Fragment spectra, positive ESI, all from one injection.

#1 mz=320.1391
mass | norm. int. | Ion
95.049 | 25 | C6H7O+
108.081 | 61 | C7H10N+
169.076 | 61 | C11H9N2+
177.790 | 17 | 
182.117 | 40 | 
206.083 | 21 | 
218.908 | 159 | 
220.099 | 20 | 
233.108 | 42 | C16H13N2+
234.115 | 69 | C16H14N2+•
235.123 | 64 | C16H15N2+
246.104 | 21 | 
247.110 | 141 | 
248.118 | 36 | C16H14N3+
259.111 | 72 | C17H13N3+•
260.121 | 21 | 
274.134 | 304 | C18H16N3+
276.150 | 409 | C18H18N3+
302.129 | 43 | C19H16N3O+
303.329 | 31 | 
303.938 | 19 | 
320.139 | 1000 | C19H18N3O2+ precursor
Call: Ion formula C19H18N3O2+; adduct and structure open. Confidence 0.99. RT 3.3 min.

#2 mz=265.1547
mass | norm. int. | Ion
69.070 | 42 | C5H9+
91.054 | 23 | C7H7+
93.070 | 43 | C7H9+
95.050 | 26 | C6H7O+
105.992 | 26 | 
119.085 | 23 | C9H11+
132.068 | 51 | C8H8N2+•
133.076 | 68 | C8H9N2+
159.092 | 31 | C10H11N2+
201.139 | 73 | C13H17N2+
206.084 | 56 | 
219.150 | 112 | C13H19N2O+
224.229 | 61 | 
247.086 | 61 | 
247.144 | 265 | C14H19N2O2+
265.154 | 1000 | C14H21N2O3+ precursor
Call: C14H21N2O3+; most likely C14H20N2O3 as [M+H]+. No structure assigned. Confidence 0.88. RT 3.5 min.

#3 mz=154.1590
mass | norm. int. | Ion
55.055 | 25 | C4H7+
55.935 | 16 | 
56.050 | 99 | C3H6N+
56.965 | 24 | 
57.071 | 30 | C4H9+
67.055 | 36 | C5H7+
69.070 | 459 | C5H9+
70.066 | 62 | C4H8N+
71.086 | 377 | C5H11+
80.050 | 20 | 
81.070 | 100 | C6H9+
84.081 | 144 | C5H10N+
86.097 | 114 | C5H12N+
91.956 | 18 | 
95.086 | 72 | C7H11+
96.081 | 47 | C6H10N+
98.097 | 531 | C6H12N+
108.081 | 40 | 
109.102 | 21 | C8H13+
112.112 | 287 | C7H14N+
136.075 | 105 | 
154.159 | 1000 | C10H20N+ precursor
Call: Ion formula C10H20N+; adduct and structure open. Confidence 1.00. RT 3.0 min.

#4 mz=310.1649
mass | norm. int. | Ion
59.050 | 131 | C3H7O+
70.066 | 65 | C4H8N+
88.076 | 48 | C4H10NO+
93.070 | 56 | C7H9+
94.065 | 82 | C6H8N+
95.086 | 51 | C7H11+
108.081 | 98 | C7H10N+
109.089 | 60 | 
119.086 | 175 | C9H11+
129.054 | 58 | C6H9O3+
133.101 | 282 | C10H13+
136.112 | 342 | C9H14N+
147.080 | 56 | C10H11O+
161.096 | 86 | C11H13O+
164.107 | 161 | C10H14NO+
178.122 | 54 | C11H16NO+
182.117 | 1000 | C10H16NO2+
223.748 | 46 | 
223.771 | 62 | 
232.132 | 64 | 
278.139 | 47 | C15H20NO4+
310.166 | 57 | C16H24NO5+ precursor
Call: Ion formula C16H24NO5+; adduct and structure open. Confidence 0.96. RT 3.2 min.

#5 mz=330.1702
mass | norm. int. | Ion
74.097 | 160 | C4H12N+
81.034 | 47 | C5H5O+
84.045 | 60 | C4H6NO+
91.055 | 56 | C7H7+
93.070 | 194 | C7H9+
94.066 | 97 | C6H8N+
95.050 | 100 | C6H7O+
95.086 | 47 | C7H11+
105.070 | 46 | C8H9+
108.081 | 112 | C7H10N+
109.089 | 57 | 
119.086 | 96 | C9H11+
121.065 | 544 | C8H9O+
129.069 | 55 | C10H9+
131.086 | 48 | C10H11+
134.097 | 55 | C9H12N+
136.112 | 308 | C9H14N+
149.060 | 115 | C9H9O2+
164.107 | 164 | C10H14NO+
182.118 | 1000 | C10H16NO2+
303.330 | 104 | 
330.171 | 86 | C19H24NO4+ precursor
Call: Ion formula C19H24NO4+; adduct and structure open. Confidence 1.00. RT 3.5 min.

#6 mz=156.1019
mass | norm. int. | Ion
55.019 | 45 | C3H3O+
57.071 | 1000 | C4H9+
69.071 | 43 | C5H9+
72.045 | 140 | C3H6NO+
85.065 | 334 | C5H9O+
86.097 | 496 | C5H12N+
100.112 | 16 | 
102.092 | 102 | C5H12NO+
114.092 | 88 | C6H12NO+
128.107 | 16 | 
156.102 | 90 | C8H14NO2+ precursor
Call: Ion formula C8H14NO2+; adduct and structure open. Possibly formed in the source. Confidence 1.00. RT 3.3 min.

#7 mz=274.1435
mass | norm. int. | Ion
83.049 | 38 | 
91.055 | 51 | C7H7+
105.034 | 43 | C7H5O+
143.085 | 53 | C11H11+
148.076 | 44 | C9H10NO+
167.085 | 66 | C13H11+
174.091 | 61 | C11H12NO+
184.112 | 112 | C13H14N+
186.092 | 39 | C12H12NO+
198.127 | 50 | C14H16N+
210.127 | 132 | C15H16N+
212.107 | 967 | C14H14NO+
224.225 | 80 | 
226.122 | 243 | 
228.102 | 54 | C14H14NO2+
228.138 | 120 | 
232.097 | 36 | 
238.123 | 344 | C16H16NO+
246.149 | 182 | C15H20NO2+
256.101 | 38 | 
256.133 | 341 | C16H18NO2+
274.143 | 1000 | C16H20NO3+ precursor
Call: Ion formula C16H20NO3+; adduct and structure open. Confidence 0.99. RT 3.3 min.

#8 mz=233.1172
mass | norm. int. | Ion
59.050 | 35 | 
68.998 | 197 | C3HO2+
83.050 | 55 | C5H7O+
87.008 | 24 | 
91.055 | 125 | C7H7+
105.070 | 56 | C8H9+
111.044 | 1000 | C6H7O2+
129.070 | 58 | C10H9+
131.049 | 27 | 
141.070 | 33 | 
143.085 | 68 | C11H11+
154.078 | 31 | 
155.049 | 62 | C11H7O+
157.065 | 31 | 
169.101 | 139 | C13H13+
173.060 | 32 | 
173.096 | 29 | 
187.112 | 81 | C13H15O+
197.097 | 40 | 
215.107 | 33 | 
224.211 | 26 | 
233.117 | 214 | C14H17O3+ precursor
Call: Ion formula C14H17O3+; adduct and structure open. Confidence 1.00. RT 3.1 min.

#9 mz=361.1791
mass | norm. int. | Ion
55.055 | 53 | C4H7+
69.034 | 23 | 
83.050 | 1000 | C5H7O+
100.065 | 26 | 
112.076 | 64 | C6H10NO+
132.047 | 68 | C5H10NOS+
142.087 | 38 | 
145.029 | 35 | 
149.074 | 152 | C5H13N2OS+
154.086 | 657 | C8H12NO2+
177.055 | 50 | C10H9O3+
197.052 | 28 | 
213.105 | 27 | 
231.117 | 163 | C10H19N2O2S+
261.127 | 141 | C11H21N2O3S+
303.331 | 63 | 
333.090 | 32 | 
338.844 | 27 | 
343.168 | 174 | C16H27N2O4S+
346.213 | 26 | 
Call: C16H29N2O5S+; most likely C16H28N2O5S as [M+H]+. No structure assigned. Confidence 0.92. RT 3.1 min.
Candidates for C16H28N2O5S [M+H]+, with the chance of each: CC(C)=CC(=O)SCCNC(=O)CCNC(=O)C(O)C(C)(C)CO, p=0.30; CCC=CC(=O)N(CCC(=O)NCCS)C(=O)C(O)C(C)(C)CO, p=0.04; CCC=CC(=O)SCCNC(=O)CCNC(=O)C(O)C(C)(C)CO (in silico), p=0.03; something else, p=0.63

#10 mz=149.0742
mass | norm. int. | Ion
55.019 | 110 | C3H3O+
61.011 | 477 | C2H5S+
72.045 | 576 | C3H6NO+
73.047 | 231 | 
75.027 | 90 | C3H7S+
78.038 | 994 | C2H8NS+
79.055 | 97 | 
81.070 | 88 | 
91.058 | 393 | C4H11S+
93.037 | 188 | C3H9OS+
93.070 | 194 | 
102.038 | 1000 | C4H8NS+
107.086 | 62 | 
116.967 | 108 | 
120.048 | 75 | C4H10NOS+
121.028 | 189 | 
121.065 | 102 | 
121.101 | 99 | 
131.064 | 203 | C5H11N2S+
132.048 | 332 | C5H10NOS+
139.982 | 83 | 
149.074 | 364 | C5H13N2OS+ precursor
Call: Ion formula C5H13N2OS+; adduct and structure open. Class: Carboxylic acids and derivatives. Possibly formed in the source. Confidence 1.00. RT 3.3 min.

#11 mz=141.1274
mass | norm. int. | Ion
53.003 | 28 | 
55.055 | 45 | C4H7+
56.943 | 22 | 
57.071 | 41 | C4H9+
67.055 | 72 | C5H7+
69.070 | 18 | 
70.066 | 44 | 
71.050 | 655 | C4H7O+
71.086 | 1000 | C5H11+
72.082 | 19 | 
72.938 | 15 | 
79.055 | 25 | 
81.070 | 210 | C6H9+
95.050 | 43 | 
95.086 | 40 | 
97.065 | 17 | 
98.097 | 32 | 
99.081 | 454 | C6H11O+
113.964 | 30 | 
123.044 | 29 | 
131.974 | 20 | 
141.127 | 474 | C9H17O+ precursor
Call: Ion formula C9H17O+; adduct and structure open. Possibly formed in the source. Confidence 1.00. RT 3.3 min.

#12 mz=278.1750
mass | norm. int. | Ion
55.019 | 31 | 
56.050 | 180 | C3H6N+
69.070 | 155 | C5H9+
72.045 | 43 | C3H6NO+
80.050 | 51 | C5H6N+
81.058 | 51 | 
82.066 | 250 | C5H8N+
91.054 | 202 | C7H7+
93.070 | 48 | C7H9+
93.912 | 40 | 
95.049 | 43 | C6H7O+
119.086 | 349 | C9H11+
121.065 | 132 | C8H9O+
129.070 | 265 | C10H9+
132.101 | 48 | C6H14NO2+
135.080 | 80 | C9H11O+
136.112 | 50 | C9H14N+
146.096 | 252 | C10H12N+
147.080 | 1000 | C10H11O+
164.107 | 463 | C10H14NO+
232.132 | 70 | 
242.083 | 40 | 
Call: Ion formula C16H24NO3+; adduct and structure open. Confidence 1.00. RT 3.2 min.

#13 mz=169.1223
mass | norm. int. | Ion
55.018 | 16 | 
55.055 | 28 | 
57.045 | 20 | 
57.071 | 16 | 
67.055 | 66 | C5H7+
69.070 | 22 | 
71.050 | 415 | C4H7O+
71.086 | 572 | C5H11+
81.070 | 184 | C6H9+
85.065 | 24 | 
95.086 | 24 | 
99.081 | 423 | C6H11O+
109.102 | 18 | 
113.068 | 22 | 
116.967 | 17 | 
123.117 | 38 | 
124.112 | 68 | 
125.107 | 30 | 
126.128 | 20 | 
141.070 | 21 | 
141.127 | 1000 | C9H17O+
154.078 | 28 | 
Call: Ion formula C10H17O2+; adduct and structure open. Confidence 1.00. RT 3.3 min.

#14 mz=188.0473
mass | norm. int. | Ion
91.058 | 18 | 
130.005 | 13 | 
138.055 | 26 | 
144.080 | 13 | 
146.060 | 14 | 
149.045 | 135 | 
153.078 | 73 | 
158.000 | 49 | C6H5ClNO2+
167.055 | 682 | 
173.024 | 1000 | C7H8ClNO2+•
188.047 | 407 | C8H11ClNO2+ precursor
Call: Ion formula C8H11ClNO2+; adduct and structure open. Possibly formed in the source. Confidence 0.96. RT 3.5 min.

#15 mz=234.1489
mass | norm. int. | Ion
69.070 | 135 | C5H9+
71.086 | 40 | C5H11+
88.021 | 16 | 
91.054 | 20 | 
93.070 | 47 | C7H9+
97.065 | 134 | C6H9O+
103.055 | 20 | 
114.092 | 121 | C6H12NO+
118.064 | 13 | 
121.065 | 1000 | C8H9O+
138.091 | 322 | C8H12NO+
164.070 | 60 | C9H10NO2+
216.103 | 21 | 
224.205 | 26 | 
224.226 | 13 | 
234.149 | 502 | C14H20NO2+ precursor
Call: Ion formula C14H20NO2+; adduct and structure open. Class: Phenols. Confidence 1.00. RT 3.2 min.

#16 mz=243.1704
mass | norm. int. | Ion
59.050 | 25 | 
69.034 | 46 | C4H5O+
69.070 | 134 | C5H9+
70.029 | 46 | C3H4NO+
72.045 | 22 | 
83.050 | 56 | C5H7O+
85.040 | 30 | 
86.097 | 1000 | C5H12N+
112.076 | 29 | 
112.112 | 26 | 
114.091 | 73 | C6H12NO+
129.102 | 39 | 
130.086 | 44 | C6H12NO2+
141.102 | 92 | C7H13N2O+
155.118 | 74 | C8H15N2O+
157.097 | 220 | C7H13N2O2+
169.065 | 24 | 
182.154 | 16 | 
197.059 | 17 | 
218.254 | 34 | 
218.279 | 96 | 
243.170 | 221 | C12H23N2O3+ precursor
Call: C12H23N2O3+; most likely C12H22N2O3 as [M+H]+. No structure assigned. Confidence 0.90. RT 2.9 min.

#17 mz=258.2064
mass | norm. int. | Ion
57.034 | 546 | C3H5O+
67.055 | 27 | 
69.070 | 204 | C5H9+
77.895 | 16 | 
81.070 | 18 | 
91.013 | 16 | 
97.065 | 38 | 
98.060 | 20 | 
109.101 | 51 | C8H13+
110.013 | 18 | 
119.085 | 31 | 
126.128 | 79 | C8H16N+
127.112 | 709 | C8H15O+
136.112 | 39 | 
144.138 | 1000 | C8H18NO+
164.017 | 18 | 
170.118 | 96 | C9H16NO2+
185.920 | 16 | 
198.148 | 36 | 
214.087 | 19 | 
240.195 | 217 | C14H26NO2+
258.206 | 150 | C14H28NO3+ precursor
Call: C14H28NO3+; most likely C14H27NO3 as [M+H]+. No structure assigned. Confidence 0.98. RT 3.5 min.

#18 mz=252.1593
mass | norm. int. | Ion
70.066 | 124 | C4H8N+
71.050 | 50 | C4H7O+
71.073 | 129 | 
91.055 | 62 | C7H7+
93.070 | 163 | C7H9+
94.066 | 60 | C6H8N+
107.073 | 51 | 
108.081 | 841 | C7H10N+
112.076 | 103 | C6H10NO+
119.086 | 142 | C9H11+
121.065 | 230 | C8H9O+
135.080 | 57 | C9H11O+
136.112 | 458 | C9H14N+
138.091 | 62 | C8H12NO+
147.080 | 54 | C10H11O+
164.107 | 69 | C10H14NO+
181.110 | 217 | C10H15NO2+•
182.118 | 54 | C10H16NO2+
222.179 | 75 | 
224.106 | 52 | 
234.150 | 53 | C14H20NO2+
252.159 | 1000 | C14H22NO3+ precursor
Call: Ion formula C14H22NO3+; adduct and structure open. Confidence 0.99. RT 3.3 min.

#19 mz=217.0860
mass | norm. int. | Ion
69.070 | 103 | C5H9+
91.055 | 1000 | C7H7+
99.045 | 124 | C5H7O2+
105.034 | 206 | C7H5O+
107.049 | 71 | C7H7O+
111.044 | 112 | C6H7O2+
128.062 | 128 | C10H8+•
129.070 | 389 | C10H9+
131.085 | 101 | C10H11+
143.086 | 482 | C11H11+
145.101 | 119 | C11H13+
153.069 | 106 | 
155.070 | 129 | 
155.084 | 95 | 
157.065 | 166 | C11H9O+
158.072 | 68 | 
171.080 | 388 | C12H11O+
173.096 | 76 | C12H13O+
181.064 | 78 | C13H9O+
189.091 | 128 | C12H13O2+
199.075 | 245 | 
217.085 | 637 | C13H13O3+ precursor
Call: Ion formula C13H13O3+; adduct and structure open. Confidence 1.00. RT 3.1 min.

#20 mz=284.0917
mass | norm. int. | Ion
55.018 | 114 | C3H3O+
83.049 | 123 | C5H7O+
111.044 | 399 | C6H7O2+
130.065 | 183 | C9H8N+
139.039 | 572 | C7H7O3+
144.044 | 216 | C9H6NO+
167.073 | 81 | 
172.076 | 925 | C11H10NO+
182.060 | 65 | C12H8NO+
182.096 | 320 | C13H12N+
192.080 | 66 | C14H10N+
194.095 | 58 | 
196.075 | 60 | 
200.071 | 265 | C12H10NO2+
210.055 | 64 | C13H8NO2+
210.091 | 521 | C14H12NO+
218.943 | 228 | 
228.103 | 128 | C14H14NO2+
238.086 | 1000 | C15H12NO2+
256.096 | 131 | 
266.081 | 445 | C16H12NO3+
284.089 | 67 | C16H14NO4+ precursor
Call: C16H14NO4+; most likely C16H13NO4 as [M+H]+. No structure assigned. Class: Indoles and derivatives. Confidence 0.95. RT 3.2 min.

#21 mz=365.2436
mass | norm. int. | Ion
83.087 | 12 | 
97.076 | 16 | 
111.109 | 11 | 
122.097 | 87 | C8H12N+
124.100 | 211 | 
137.023 | 21 | 
139.123 | 1000 | C8H15N2+
322.200 | 32 | 
329.152 | 18 | 
365.245 | 136 | C20H33N2O4+ precursor
Call: Ion formula C20H33N2O4+; adduct and structure open. Confidence 0.93. RT 2.9 min.

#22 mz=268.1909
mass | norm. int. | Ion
56.050 | 57 | C3H6N+
67.055 | 52 | C5H7+
69.071 | 189 | C5H9+
70.066 | 1000 | C4H8N+
71.050 | 46 | C4H7O+
79.055 | 835 | C6H7+
81.070 | 70 | C6H9+
91.054 | 52 | C7H7+
93.070 | 75 | C7H9+
95.049 | 95 | C6H7O+
95.086 | 200 | C7H11+
96.081 | 66 | C6H10N+
111.080 | 60 | C7H11O+
119.086 | 313 | C9H11+
125.071 | 41 | 
136.112 | 61 | C9H14N+
137.096 | 409 | C9H13O+
138.091 | 69 | C8H12NO+
144.102 | 49 | C7H14NO2+
154.123 | 421 | C9H16NO+
219.076 | 319 | 
226.180 | 73 | C13H24NO2+
Call: Ion formula C15H26NO3+; adduct and structure open. Confidence 1.00. RT 3.6 min.

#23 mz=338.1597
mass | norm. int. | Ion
73.035 | 44 | 
83.050 | 57 | C5H7O+
84.045 | 63 | C4H6NO+
87.044 | 52 | C4H7O2+
95.050 | 50 | C6H7O+
108.081 | 139 | C7H10N+
109.065 | 40 | 
109.089 | 60 | 
111.044 | 69 | C6H7O2+
119.085 | 203 | C9H11+
136.112 | 362 | C9H14N+
147.081 | 76 | C10H11O+
162.091 | 100 | C10H12NO+
164.107 | 176 | C10H14NO+
165.091 | 51 | C10H13O2+
182.118 | 1000 | C10H16NO2+
212.041 | 37 | 
220.097 | 36 | 
222.023 | 35 | 
303.334 | 66 | 
338.158 | 134 | C17H24NO6+ precursor
Call: Ion formula C17H24NO6+; adduct and structure open. Confidence 0.96. RT 3.1 min.

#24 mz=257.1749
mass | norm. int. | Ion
67.055 | 195 | C5H7+
69.071 | 210 | C5H9+
71.050 | 176 | C4H7O+
79.055 | 268 | C6H7+
81.070 | 923 | C6H9+
83.050 | 167 | C5H7O+
91.054 | 189 | C7H7+
93.070 | 352 | C7H9+
95.086 | 729 | C7H11+
99.081 | 436 | C6H11O+
105.070 | 250 | C8H9+
107.086 | 180 | C8H11+
111.044 | 519 | C6H7O2+
119.086 | 399 | C9H11+
121.101 | 256 | C9H13+
129.055 | 833 | C6H9O3+
133.101 | 207 | C10H13+
135.117 | 182 | C10H15+
161.132 | 1000 | C12H17+
179.143 | 214 | C12H19O+
197.153 | 181 | 
221.153 | 220 | C14H21O2+
Call: Ion formula C14H25O4+; adduct and structure open. Confidence 1.00. RT 3.6 min.

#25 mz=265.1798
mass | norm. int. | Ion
67.055 | 151 | C5H7+
69.071 | 1000 | C5H9+
79.055 | 155 | C6H7+
81.070 | 204 | C6H9+
91.054 | 227 | C7H7+
93.070 | 303 | C7H9+
97.065 | 103 | C6H9O+
99.081 | 163 | C6H11O+
107.085 | 208 | C8H11+
121.102 | 100 | C9H13+
125.096 | 93 | C8H13O+
131.085 | 198 | C10H11+
133.101 | 154 | C10H13+
135.080 | 242 | C9H11O+
145.101 | 91 | C11H13+
149.096 | 334 | C10H13O+
163.111 | 109 | C11H15O+
177.091 | 105 | C11H13O2+
206.083 | 172 | 
224.205 | 109 | 
224.229 | 111 | 
247.086 | 172 | 
Call: Ion formula C16H25O3+; adduct and structure open. Confidence 0.99. RT 3.2 min.

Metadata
Organisms in the study include: Botrytis cinerea, Bacillus subtilis
Acquired on: Q Exactive HF
Study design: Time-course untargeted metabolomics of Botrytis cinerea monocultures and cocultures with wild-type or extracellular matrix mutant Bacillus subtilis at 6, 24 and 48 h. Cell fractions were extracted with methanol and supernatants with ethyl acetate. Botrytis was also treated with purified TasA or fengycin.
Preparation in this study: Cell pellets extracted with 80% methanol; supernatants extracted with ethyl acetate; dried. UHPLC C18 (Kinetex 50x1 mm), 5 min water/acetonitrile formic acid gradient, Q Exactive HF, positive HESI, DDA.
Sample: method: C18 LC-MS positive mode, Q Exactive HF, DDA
Data set: Botrytis-Bacillus - Interaction
Accession: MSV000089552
